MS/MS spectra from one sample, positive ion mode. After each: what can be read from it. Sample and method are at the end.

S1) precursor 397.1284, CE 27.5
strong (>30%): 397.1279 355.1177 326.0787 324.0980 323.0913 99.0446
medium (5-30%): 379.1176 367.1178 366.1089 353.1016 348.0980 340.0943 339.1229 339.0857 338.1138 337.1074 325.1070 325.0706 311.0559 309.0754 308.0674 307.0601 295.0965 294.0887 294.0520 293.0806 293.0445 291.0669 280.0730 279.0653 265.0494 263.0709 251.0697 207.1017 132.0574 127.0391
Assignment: The ion is C22H21O7+.
Candidates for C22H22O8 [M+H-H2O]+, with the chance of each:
0.11 COc1c2c(cc(CC(C)=O)c1-c1c(CC(C)=O)cc3c(c1OC)OCO3)OCO2
0.89 none of these
Peaks:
99.0446 C5H7O2+
127.0391 C6H7O3+
207.1017 C12H15O3+ loss of C10H6O4
251.0697 C16H11O3+ loss of C6H10O4
263.0709 C17H11O3+ loss of C5H10O4
265.0494 C16H9O4+ loss of C6H12O3
279.0653 C17H11O4+ loss of C5H10O3
280.0730 C17H12O4+•
293.0445 C17H9O5+ loss of C5H12O2
293.0806 C18H13O4+ loss of C4H8O3
294.0520 C17H10O5+•
294.0887 C18H14O4+•
295.0965 C18H15O4+ loss of C4H6O3
307.0601 C18H11O5+ loss of C4H10O2
309.0754 C18H13O5+ loss of C4H8O2
311.0559 C17H11O6+ loss of C5H10O
323.0913 C19H15O5+ loss of C3H6O2
325.0706 C18H13O6+ loss of C4H8O
325.1070 C19H17O5+ loss of C3H4O2
326.0787 C18H14O6+•
337.1074 C20H17O5+ loss of C2H4O2
339.1229 C20H19O5+ loss of C2H2O2
340.0943 C19H16O6+•
353.1016 C20H17O6+ loss of C2H4O
355.1177 C20H19O6+ loss of C2H2O
367.1178 C21H19O6+ loss of CH2O
379.1176 C22H19O6+ loss of H2O
397.1279 C22H21O7+ precursor

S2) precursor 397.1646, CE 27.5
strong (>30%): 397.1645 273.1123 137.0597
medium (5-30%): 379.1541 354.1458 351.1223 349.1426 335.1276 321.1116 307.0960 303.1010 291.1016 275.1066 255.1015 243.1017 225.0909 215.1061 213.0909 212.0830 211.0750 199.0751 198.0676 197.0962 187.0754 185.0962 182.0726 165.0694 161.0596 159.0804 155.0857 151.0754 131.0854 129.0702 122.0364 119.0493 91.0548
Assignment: The ion is C23H25O6+.
Peaks:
91.0548 C7H7+
119.0493 C8H7O+
129.0702 C10H9+
131.0854 C10H11+
137.0597 C8H9O2+
151.0754 C9H11O2+
155.0857 C12H11+
159.0804 C11H11O+
161.0596 C10H9O2+
165.0694 C13H9+
185.0962 C13H13O+
187.0754 C12H11O2+
197.0962 C14H13O+
198.0676 C13H10O2+•
199.0751 C13H11O2+ loss of C10H14O4
211.0750 C14H11O2+ loss of C9H14O4
213.0909 C14H13O2+ loss of C9H12O4
215.1061 C14H15O2+ loss of C9H10O4
225.0909 C15H13O2+ loss of C8H12O4
243.1017 C15H15O3+ loss of C8H10O3
255.1015 C16H15O3+ loss of C7H10O3
273.1123 C16H17O4+ loss of C7H8O2
275.1066 C19H15O2+ loss of C4H10O4
291.1016 C19H15O3+ loss of C4H10O3
335.1276 C21H19O4+ loss of C2H6O2
351.1223 C21H19O5+ loss of C2H6O
354.1458 C21H22O5+•
379.1541 C23H23O5+ loss of H2O
397.1645 C23H25O6+ precursor

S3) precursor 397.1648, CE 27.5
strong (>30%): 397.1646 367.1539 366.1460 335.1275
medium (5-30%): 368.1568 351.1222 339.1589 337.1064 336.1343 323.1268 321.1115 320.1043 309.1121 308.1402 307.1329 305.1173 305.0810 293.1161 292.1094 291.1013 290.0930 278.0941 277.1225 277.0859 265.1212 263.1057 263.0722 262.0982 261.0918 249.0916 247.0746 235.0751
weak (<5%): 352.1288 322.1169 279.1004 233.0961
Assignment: The ion is C23H25O6+.
Peaks:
233.0961 C17H13O+ loss of C6H12O5
235.0751 C16H11O2+ loss of C7H14O4
249.0916 C17H13O2+ loss of C6H12O4
261.0918 C18H13O2+ loss of C5H12O4
277.0859 C18H13O3+ loss of C5H12O3
277.1225 C19H17O2+ loss of C4H8O4
278.0941 C18H14O3+•
291.1013 C19H15O3+ loss of C4H10O3
292.1094 C19H16O3+•
305.1173 C20H17O3+ loss of C3H8O3
307.1329 C20H19O3+ loss of C3H6O3
309.1121 C19H17O4+ loss of C4H8O2
320.1043 C20H16O4+•
335.1275 C21H19O4+ loss of C2H6O2
339.1589 C21H23O4+ loss of C2H2O2
351.1222 C21H19O5+ loss of C2H6O
366.1460 C22H22O5+•
367.1539 C22H23O5+ loss of CH2O
397.1646 C23H25O6+ precursor

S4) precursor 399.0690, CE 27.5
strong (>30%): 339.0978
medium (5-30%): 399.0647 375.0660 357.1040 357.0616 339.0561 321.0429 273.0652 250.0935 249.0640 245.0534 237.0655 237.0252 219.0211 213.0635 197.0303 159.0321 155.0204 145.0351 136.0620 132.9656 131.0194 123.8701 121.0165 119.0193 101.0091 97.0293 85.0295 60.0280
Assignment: No confident match or formula.

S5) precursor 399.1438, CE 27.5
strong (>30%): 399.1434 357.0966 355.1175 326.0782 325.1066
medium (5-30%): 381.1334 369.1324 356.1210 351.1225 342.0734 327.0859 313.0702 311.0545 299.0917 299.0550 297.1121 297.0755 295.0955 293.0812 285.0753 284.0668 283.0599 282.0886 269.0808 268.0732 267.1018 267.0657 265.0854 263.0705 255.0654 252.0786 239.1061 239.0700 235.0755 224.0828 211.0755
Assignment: The ion is C22H23O7+. Likely class: Tannins.
Peaks:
211.0755 C14H11O2+ loss of C8H12O5
235.0755 C16H11O2+ loss of C6H12O5
239.0700 C15H11O3+ loss of C7H12O4
239.1061 C16H15O2+ loss of C6H8O5
252.0786 C16H12O3+•
255.0654 C15H11O4+ loss of C7H12O3
263.0705 C17H11O3+ loss of C5H12O4
265.0854 C17H13O3+ loss of C5H10O4
267.0657 C16H11O4+ loss of C6H12O3
267.1018 C17H15O3+ loss of C5H8O4
269.0808 C16H13O4+ loss of C6H10O3
283.0599 C16H11O5+ loss of C6H12O2
285.0753 C16H13O5+ loss of C6H10O2
293.0812 C18H13O4+ loss of C4H10O3
297.0755 C17H13O5+ loss of C5H10O2
297.1121 C18H17O4+ loss of C4H6O3
299.0550 C16H11O6+ loss of C6H12O
299.0917 C17H15O5+ loss of C5H8O2
313.0702 C17H13O6+ loss of C5H10O
325.1066 C19H17O5+ loss of C3H6O2
326.0782 C18H14O6+•
327.0859 C18H15O6+ loss of C4H8O
342.0734 C18H14O7+•
351.1225 C21H19O5+ loss of CH4O2
355.1175 C20H19O6+ loss of C2H4O
357.0966 C19H17O7+ loss of C3H6
381.1334 C22H21O6+ loss of H2O
399.1434 C22H23O7+ precursor

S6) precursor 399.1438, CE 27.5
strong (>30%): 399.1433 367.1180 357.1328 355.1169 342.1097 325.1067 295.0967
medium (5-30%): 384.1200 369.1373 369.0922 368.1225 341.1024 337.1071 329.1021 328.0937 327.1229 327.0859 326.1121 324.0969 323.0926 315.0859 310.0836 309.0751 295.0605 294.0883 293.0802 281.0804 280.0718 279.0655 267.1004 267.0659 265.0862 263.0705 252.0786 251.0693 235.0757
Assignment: The ion is C22H23O7+.
Peaks:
235.0757 C16H11O2+ loss of C6H12O5
252.0786 C16H12O3+•
263.0705 C17H11O3+ loss of C5H12O4
265.0862 C17H13O3+ loss of C5H10O4
267.0659 C16H11O4+ loss of C6H12O3
279.0655 C17H11O4+ loss of C5H12O3
281.0804 C17H13O4+ loss of C5H10O3
294.0883 C18H14O4+•
295.0605 C17H11O5+ loss of C5H12O2
295.0967 C18H15O4+ loss of C4H8O3
310.0836 C18H14O5+•
315.0859 C17H15O6+ loss of C5H8O
323.0926 C19H15O5+ loss of C3H8O2
325.1067 C19H17O5+ loss of C3H6O2
327.0859 C18H15O6+ loss of C4H8O
327.1229 C19H19O5+ loss of C3H4O2
328.0937 C18H16O6+•
329.1021 C18H17O6+ loss of C4H6O
337.1071 C20H17O5+ loss of C2H6O2
341.1024 C19H17O6+ loss of C3H6O
342.1097 C19H18O6+•
357.1328 C20H21O6+ loss of C2H2O
367.1180 C21H19O6+ loss of CH4O
384.1200 C21H20O7+•
399.1433 C22H23O7+ precursor

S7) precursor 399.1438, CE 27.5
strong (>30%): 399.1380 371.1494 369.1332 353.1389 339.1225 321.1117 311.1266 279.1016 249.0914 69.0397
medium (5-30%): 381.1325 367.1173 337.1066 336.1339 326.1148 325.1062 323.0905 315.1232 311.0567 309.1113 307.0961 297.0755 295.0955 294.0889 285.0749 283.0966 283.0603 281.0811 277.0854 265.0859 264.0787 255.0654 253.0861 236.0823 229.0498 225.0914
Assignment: The ion is C22H23O7+.
Peaks:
225.0914 C15H13O2+ loss of C7H10O5
229.0498 C13H9O4+ loss of C9H14O3
249.0914 C17H13O2+ loss of C5H10O5
253.0861 C16H13O3+ loss of C6H10O4
255.0654 C15H11O4+ loss of C7H12O3
264.0787 C17H12O3+•
265.0859 C17H13O3+ loss of C5H10O4
279.1016 C18H15O3+ loss of C4H8O4
281.0811 C17H13O4+ loss of C5H10O3
283.0603 C16H11O5+ loss of C6H12O2
283.0966 C17H15O4+ loss of C5H8O3
294.0889 C18H14O4+•
297.0755 C17H13O5+ loss of C5H10O2
307.0961 C19H15O4+ loss of C3H8O3
315.1232 C18H19O5+ loss of C4H4O2
321.1117 C20H17O4+ loss of C2H6O3
326.1148 C19H18O5+•
337.1066 C20H17O5+ loss of C2H6O2
339.1225 C20H19O5+ loss of C2H4O2
353.1389 C21H21O5+ loss of CH2O2
367.1173 C21H19O6+ loss of CH4O
369.1332 C21H21O6+ loss of CH2O
371.1494 C21H23O6+ loss of CO

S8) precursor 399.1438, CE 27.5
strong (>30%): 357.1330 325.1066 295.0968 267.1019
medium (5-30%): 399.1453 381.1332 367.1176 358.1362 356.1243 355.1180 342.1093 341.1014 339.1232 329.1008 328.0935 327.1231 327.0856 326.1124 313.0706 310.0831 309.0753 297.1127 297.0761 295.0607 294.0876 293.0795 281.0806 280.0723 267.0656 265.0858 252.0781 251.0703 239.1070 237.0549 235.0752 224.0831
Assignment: The ion is C22H23O7+.
Peaks:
224.0831 C15H12O2+•
235.0752 C16H11O2+ loss of C6H12O5
237.0549 C15H9O3+ loss of C7H14O4
239.1070 C16H15O2+ loss of C6H8O5
251.0703 C16H11O3+ loss of C6H12O4
252.0781 C16H12O3+•
265.0858 C17H13O3+ loss of C5H10O4
267.0656 C16H11O4+ loss of C6H12O3
267.1019 C17H15O3+ loss of C5H8O4
281.0806 C17H13O4+ loss of C5H10O3
295.0607 C17H11O5+ loss of C5H12O2
295.0968 C18H15O4+ loss of C4H8O3
297.0761 C17H13O5+ loss of C5H10O2
297.1127 C18H17O4+ loss of C4H6O3
309.0753 C18H13O5+ loss of C4H10O2
313.0706 C17H13O6+ loss of C5H10O
325.1066 C19H17O5+ loss of C3H6O2
327.1231 C19H19O5+ loss of C3H4O2
339.1232 C20H19O5+ loss of C2H4O2
342.1093 C19H18O6+•
355.1180 C20H19O6+ loss of C2H4O
357.1330 C20H21O6+ loss of C2H2O
367.1176 C21H19O6+ loss of CH4O
381.1332 C22H21O6+ loss of H2O
399.1453 C22H23O7+ precursor

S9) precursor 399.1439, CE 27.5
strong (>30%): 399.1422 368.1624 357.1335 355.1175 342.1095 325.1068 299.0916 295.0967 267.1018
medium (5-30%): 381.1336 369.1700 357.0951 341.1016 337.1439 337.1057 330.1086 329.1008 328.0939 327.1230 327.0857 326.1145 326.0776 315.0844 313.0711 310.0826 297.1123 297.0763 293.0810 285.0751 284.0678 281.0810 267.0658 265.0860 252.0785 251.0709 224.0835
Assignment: The ion is C22H23O7+.
Peaks:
224.0835 C15H12O2+•
251.0709 C16H11O3+ loss of C6H12O4
252.0785 C16H12O3+•
265.0860 C17H13O3+ loss of C5H10O4
267.0658 C16H11O4+ loss of C6H12O3
267.1018 C17H15O3+ loss of C5H8O4
281.0810 C17H13O4+ loss of C5H10O3
284.0678 C16H12O5+•
293.0810 C18H13O4+ loss of C4H10O3
295.0967 C18H15O4+ loss of C4H8O3
297.0763 C17H13O5+ loss of C5H10O2
297.1123 C18H17O4+ loss of C4H6O3
299.0916 C17H15O5+ loss of C5H8O2
313.0711 C17H13O6+ loss of C5H10O
325.1068 C19H17O5+ loss of C3H6O2
326.1145 C19H18O5+•
327.1230 C19H19O5+ loss of C3H4O2
328.0939 C18H16O6+•
337.1439 C21H21O4+ loss of CH2O3
341.1016 C19H17O6+ loss of C3H6O
342.1095 C19H18O6+•
355.1175 C20H19O6+ loss of C2H4O
357.1335 C20H21O6+ loss of C2H2O
381.1336 C22H21O6+ loss of H2O
399.1422 C22H23O7+ precursor

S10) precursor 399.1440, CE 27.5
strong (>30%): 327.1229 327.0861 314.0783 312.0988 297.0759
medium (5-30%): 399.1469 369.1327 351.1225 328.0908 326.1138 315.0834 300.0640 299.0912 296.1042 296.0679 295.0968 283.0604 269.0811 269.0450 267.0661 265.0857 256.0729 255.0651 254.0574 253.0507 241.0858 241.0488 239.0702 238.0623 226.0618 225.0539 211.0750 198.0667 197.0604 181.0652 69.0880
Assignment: The ion is C22H23O7+.
Peaks:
181.0652 C13H9O+
197.0604 C13H9O2+
211.0750 C14H11O2+ loss of C8H12O5
239.0702 C15H11O3+ loss of C7H12O4
241.0858 C15H13O3+ loss of C7H10O4
253.0507 C15H9O4+ loss of C7H14O3
254.0574 C15H10O4+•
255.0651 C15H11O4+ loss of C7H12O3
265.0857 C17H13O3+ loss of C5H10O4
267.0661 C16H11O4+ loss of C6H12O3
269.0450 C15H9O5+ loss of C7H14O2
269.0811 C16H13O4+ loss of C6H10O3
283.0604 C16H11O5+ loss of C6H12O2
295.0968 C18H15O4+ loss of C4H8O3
296.0679 C17H12O5+•
297.0759 C17H13O5+ loss of C5H10O2
299.0912 C17H15O5+ loss of C5H8O2
312.0988 C18H16O5+•
314.0783 C17H14O6+•
327.0861 C18H15O6+ loss of C4H8O
327.1229 C19H19O5+ loss of C3H4O2
351.1225 C21H19O5+ loss of CH4O2
369.1327 C21H21O6+ loss of CH2O
399.1469 C22H23O7+ precursor

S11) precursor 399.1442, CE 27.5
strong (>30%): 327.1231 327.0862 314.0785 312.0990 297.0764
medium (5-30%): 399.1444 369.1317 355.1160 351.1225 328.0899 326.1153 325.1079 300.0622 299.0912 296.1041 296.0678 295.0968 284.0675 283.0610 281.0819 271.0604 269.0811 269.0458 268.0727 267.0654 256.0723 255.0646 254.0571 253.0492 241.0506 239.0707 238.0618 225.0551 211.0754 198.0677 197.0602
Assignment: The ion is C22H23O7+.
Peaks:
197.0602 C13H9O2+
211.0754 C14H11O2+ loss of C8H12O5
225.0551 C14H9O3+ loss of C8H14O4
239.0707 C15H11O3+ loss of C7H12O4
241.0506 C14H9O4+ loss of C8H14O3
253.0492 C15H9O4+ loss of C7H14O3
254.0571 C15H10O4+•
267.0654 C16H11O4+ loss of C6H12O3
269.0458 C15H9O5+ loss of C7H14O2
269.0811 C16H13O4+ loss of C6H10O3
271.0604 C15H11O5+ loss of C7H12O2
281.0819 C17H13O4+ loss of C5H10O3
283.0610 C16H11O5+ loss of C6H12O2
295.0968 C18H15O4+ loss of C4H8O3
296.0678 C17H12O5+•
297.0764 C17H13O5+ loss of C5H10O2
299.0912 C17H15O5+ loss of C5H8O2
312.0990 C18H16O5+•
314.0785 C17H14O6+•
325.1079 C19H17O5+ loss of C3H6O2
327.0862 C18H15O6+ loss of C4H8O
327.1231 C19H19O5+ loss of C3H4O2
351.1225 C21H19O5+ loss of CH4O2
399.1444 C22H23O7+ precursor

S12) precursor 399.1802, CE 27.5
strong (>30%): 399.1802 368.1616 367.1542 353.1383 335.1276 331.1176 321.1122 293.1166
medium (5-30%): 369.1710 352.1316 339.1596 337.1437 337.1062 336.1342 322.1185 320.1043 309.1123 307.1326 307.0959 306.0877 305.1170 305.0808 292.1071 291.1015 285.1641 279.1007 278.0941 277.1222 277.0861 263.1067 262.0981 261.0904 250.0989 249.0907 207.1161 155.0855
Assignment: The ion is C23H27O6+. Likely class: Tannins.
Peaks:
155.0855 C12H11+
249.0907 C17H13O2+ loss of C6H14O4
250.0989 C17H14O2+•
263.1067 C18H15O2+ loss of C5H12O4
277.1222 C19H17O2+ loss of C4H10O4
278.0941 C18H14O3+•
285.1641 C22H21+ loss of CH6O6
305.1170 C20H17O3+ loss of C3H10O3
307.1326 C20H19O3+ loss of C3H8O3
309.1123 C19H17O4+ loss of C4H10O2
320.1043 C20H16O4+•
321.1122 C20H17O4+ loss of C3H10O2
331.1176 C18H19O6+ loss of C5H8
335.1276 C21H19O4+ loss of C2H8O2
337.1437 C21H21O4+ loss of C2H6O2
339.1596 C21H23O4+ loss of C2H4O2
352.1316 C21H20O5+•
353.1383 C21H21O5+ loss of C2H6O
367.1542 C22H23O5+ loss of CH4O
368.1616 C22H24O5+•
369.1710 C22H25O5+ loss of CH2O
399.1802 C23H27O6+ precursor

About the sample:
Study organism: Schisandra chinensis
Acquired on: Q Exactive
Title: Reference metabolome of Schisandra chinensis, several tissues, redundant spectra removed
